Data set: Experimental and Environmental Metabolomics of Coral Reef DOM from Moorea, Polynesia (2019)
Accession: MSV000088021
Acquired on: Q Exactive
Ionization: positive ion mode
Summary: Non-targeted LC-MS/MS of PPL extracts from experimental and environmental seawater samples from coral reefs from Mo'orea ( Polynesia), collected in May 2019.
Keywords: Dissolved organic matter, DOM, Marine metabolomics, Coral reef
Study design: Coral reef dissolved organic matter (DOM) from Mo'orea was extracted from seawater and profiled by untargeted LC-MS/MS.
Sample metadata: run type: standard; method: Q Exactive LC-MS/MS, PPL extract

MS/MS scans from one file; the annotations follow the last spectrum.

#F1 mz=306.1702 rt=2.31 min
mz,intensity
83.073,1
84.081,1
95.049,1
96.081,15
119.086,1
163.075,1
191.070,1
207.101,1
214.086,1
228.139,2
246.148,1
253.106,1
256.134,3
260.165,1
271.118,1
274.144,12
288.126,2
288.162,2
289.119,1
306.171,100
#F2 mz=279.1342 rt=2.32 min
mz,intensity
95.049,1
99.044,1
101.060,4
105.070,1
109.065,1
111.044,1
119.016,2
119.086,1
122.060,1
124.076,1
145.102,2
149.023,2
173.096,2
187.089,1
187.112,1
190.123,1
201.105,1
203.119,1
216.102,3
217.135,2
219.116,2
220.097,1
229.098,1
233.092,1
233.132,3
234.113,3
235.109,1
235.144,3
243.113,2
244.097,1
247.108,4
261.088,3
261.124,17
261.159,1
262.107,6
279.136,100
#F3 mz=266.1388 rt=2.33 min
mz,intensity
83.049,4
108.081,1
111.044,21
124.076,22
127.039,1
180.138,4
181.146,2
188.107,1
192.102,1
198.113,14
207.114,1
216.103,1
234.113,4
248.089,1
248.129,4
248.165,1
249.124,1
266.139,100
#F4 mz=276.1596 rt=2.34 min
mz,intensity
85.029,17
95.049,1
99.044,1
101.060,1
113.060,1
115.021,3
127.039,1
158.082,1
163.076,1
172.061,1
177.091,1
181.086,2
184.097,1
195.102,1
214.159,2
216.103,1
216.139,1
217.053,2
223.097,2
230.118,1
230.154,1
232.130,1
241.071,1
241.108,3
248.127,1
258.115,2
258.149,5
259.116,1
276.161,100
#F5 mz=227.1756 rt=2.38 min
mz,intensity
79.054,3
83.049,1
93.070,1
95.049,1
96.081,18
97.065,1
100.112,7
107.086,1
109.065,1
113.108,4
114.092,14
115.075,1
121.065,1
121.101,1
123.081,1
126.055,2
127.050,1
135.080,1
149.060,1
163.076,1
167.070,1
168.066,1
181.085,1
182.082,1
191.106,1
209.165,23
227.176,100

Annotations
F1 (306.1702): Likely formula C17H23NO4 ([M+H]+, ion C17H24NO4+).
Peak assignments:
84.081: C5H10N+
95.049: C6H7O+
96.081: C6H10N+
119.086: C9H11+
163.075: C10H11O2+
191.070: C11H11O3+
207.101: C12H15O3+ loss of C5H9NO
228.139: C15H18NO+ loss of C2H6O3
246.148: C15H20NO2+ loss of C2H4O2
256.134: C16H18NO2+ loss of CH6O2
260.165: C16H22NO2+ loss of CH2O2
274.144: C16H20NO3+ loss of CH4O
306.171: precursor
Chance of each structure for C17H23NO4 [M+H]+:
COC1CC=C2CCN3CCCC4(O)COC(=O)C=C4C23C1: 19%
something else: 81%
F2 (279.1342): Ion formula C14H19N2O4+; adduct and structure open.
Peak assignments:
95.049: C6H7O+
99.044: C5H7O2+
101.060: C5H9O2+
105.070: C8H9+
109.065: C7H9O+
111.044: C6H7O2+
119.086: C9H11+
122.060: C7H8NO+
124.076: C7H10NO+
145.102: C11H13+
149.023: C8H5O3+
173.096: C12H13O+
187.112: C13H15O+ loss of CH4N2O3
190.123: C12H16NO+ loss of C2H3NO3
216.102: C13H14NO2+ loss of CH5NO2
217.135: C13H17N2O+ loss of CH2O3
220.097: C12H14NO3+ loss of C2H5NO
229.098: C13H13N2O2+ loss of CH6O2
233.092: C12H13N2O3+ loss of C2H6O
234.113: C13H16NO3+ loss of CH3NO
235.144: C13H19N2O2+ loss of CO2
243.113: C14H15N2O2+ loss of 2 H2O
244.097: C14H14NO3+ loss of H2O + NH3
247.108: C13H15N2O3+ loss of CH4O
261.124: C14H17N2O3+ loss of H2O
262.107: C14H16NO4+ loss of NH3
279.136: precursor
F3 (266.1388): Ion formula C14H20NO4+; adduct and structure open.
Peak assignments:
83.049: C5H7O+
108.081: C7H10N+
111.044: C6H7O2+
124.076: C7H10NO+
127.039: C6H7O3+
180.138: C11H18NO+ loss of C3H2O3
188.107: C12H14NO+ loss of C2H6O3
192.102: C11H14NO2+ loss of C3H6O2
198.113: C10H16NO3+ loss of C4H4O
216.103: C13H14NO2+ loss of CH6O2
234.113: C13H16NO3+ loss of CH4O
248.129: C14H18NO3+ loss of H2O
266.139: precursor
F4 (276.1596): Ion formula C16H22NO3+; adduct and structure open.
Peak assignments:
85.029: C4H5O2+
95.049: C6H7O+
99.044: C5H7O2+
101.060: C5H9O2+
113.060: C6H9O2+
127.039: C6H7O3+
158.082: C7H12NO3+
163.076: C10H11O2+
177.091: C11H13O2+ loss of C5H9NO
181.086: C10H13O3+ loss of C6H9N
184.097: C9H14NO3+ loss of C7H8
195.102: C11H15O3+ loss of C5H7N
214.159: C15H20N+ loss of CH2O3
216.139: C14H18NO+ loss of C2H4O2
230.118: C14H16NO2+ loss of C2H6O
230.154: C15H20NO+ loss of CH2O2
258.149: C16H20NO2+ loss of H2O
276.161: precursor
F5 (227.1756): Ion formula C12H23N2O2+; adduct and structure open.
Peak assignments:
79.054: C6H7+
83.049: C5H7O+
93.070: C7H9+
95.049: C6H7O+
96.081: C6H10N+
97.065: C6H9O+
100.112: C6H14N+
107.086: C8H11+
109.065: C7H9O+
113.108: C6H13N2+
114.092: C6H12NO+
115.075: C6H11O2+
121.065: C8H9O+
121.101: C9H13+
123.081: C8H11O+
126.055: C6H8NO2+
127.050: C5H7N2O2+
135.080: C9H11O+ loss of C3H12N2O
209.165: C12H21N2O+ loss of H2O
227.176: precursor
